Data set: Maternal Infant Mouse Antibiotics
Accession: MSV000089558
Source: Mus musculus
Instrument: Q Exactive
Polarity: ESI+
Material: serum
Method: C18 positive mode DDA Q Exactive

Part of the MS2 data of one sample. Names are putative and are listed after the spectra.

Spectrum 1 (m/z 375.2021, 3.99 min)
strong (above 10% of base peak): 257.175 [C14H25O4+] 69.070 [C5H9+] 258.179 125.096 [C8H13O+] 187.097 [C9H15O4+] 189.112 [C9H17O4+] 171.102 [C9H15O3+]
weak (below 10%): 97.101 [C7H13+] 101.023 [C4H5O3+] 90.977 87.081 107.086 221.154
Spectrum 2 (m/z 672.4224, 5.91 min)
strong (above 10% of base peak): 184.073 86.097 [C5H12N+] 89.060 146.982 [C2H5NaO4P+] 59.050 [C3H7O+] 133.086 489.355 [C28H50NaO5+] 73.065 [C4H9O+]
weak (below 10%): 109.101 [C8H13+] 603.455 87.044 [C4H7O2+] 67.055 [C5H7+] 91.892 185.076 360.684 381.761 208.058 [C8H11NNaO4+] 71.073 101.059 [C5H9O2+] 312.667 302.779 404.394 152.880 73.029 [C3H5O2+] 147.102 [C7H15O3+] 88.957 142.034 61.986 131.161 142.148 59.073 56.946
Spectrum 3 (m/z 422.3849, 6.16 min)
strong (above 10% of base peak): 89.060 195.123 [C8H19O5+] 133.086 239.149 87.044 [C4H7O2+] 91.892
weak (below 10%): 113.096 [C7H13O+] 177.112 151.097 [C6H15O4+] 93.864 313.834 232.005 149.835 80.093 57.904
Spectrum 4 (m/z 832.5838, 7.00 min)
strong (above 10% of base peak): 184.073 [C5H15NO4P+] 86.097 [C5H12N+] 146.982
weak (below 10%): 125.000 [C2H6O4P+] 185.077 60.081
Spectrum 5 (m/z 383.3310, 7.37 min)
strong (above 10% of base peak): 383.331 [C27H43O+ precursor] 81.070 [C6H9+] 109.101 [C8H13+] 157.101 [C12H13+] 95.085 [C7H11+] 107.049 [C7H7O+]
weak (below 10%): 69.070 [C5H9+] 234.149 338.342 287.807 299.317 121.101 [C9H13+] 278.123 261.202 135.117 [C10H15+] 114.887 75.884 105.069 [C8H9+] 177.165 [C13H21+]

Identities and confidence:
1 (375.2021): Ion C18H31O8+, likely [M+H]+ of C18H30O8; structure open.
Candidates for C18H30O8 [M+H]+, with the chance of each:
- CC(C)(COC(=O)CCCCCCCC(=O)O)COC(=O)CCC(=O)O (in silico): 17%
- something else: 83%
2 (672.4224): Ion formula C33H64NNaO9P+; adduct and structure open. Likely class: Glycerophospholipids. Another ion of the same compound would help confirm this.
3 (422.3849): Ion C23H52NO5+, likely [M+NH4]+ of C23H48O5; structure open.
Candidates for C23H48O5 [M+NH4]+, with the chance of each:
- 2-[2-[2-(2-pentadecoxyethoxy)ethoxy]ethoxy]ethanol, CCCCCCCCCCCCCCCOCCOCCOCCOCCO: 48%
- something else: 52%
4 (832.5838): Ion C48H83NO8P+, likely [M+H]+ of C48H82NO8P; structure open. Likely class: Glycerophospholipids.
5 (383.3310): Ion formula C27H43O+; adduct and structure open. Likely class: Steroids and steroid derivatives.
Candidates, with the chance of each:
- 25-epoxycholesterol, CC(CCC1OC1(C)C)C1CCC2C3CC=C4CC(O)CCC4(C)C3CCC12C as [M+H-H2O]+: 7%
- CC(C)CCCC(C)C1CCC2C3C=CC4(OO)CC(O)CCC4(C)C3CCC12C as [M+H-2H2O]+: 5%
- 7-Oxocholesterol, CC(C)CCCC(C)C1CCC2C3C(=O)C=C4CC(O)CCC4(C)C3CCC12C as [M+H-H2O]+: 4%
- something else: 84%
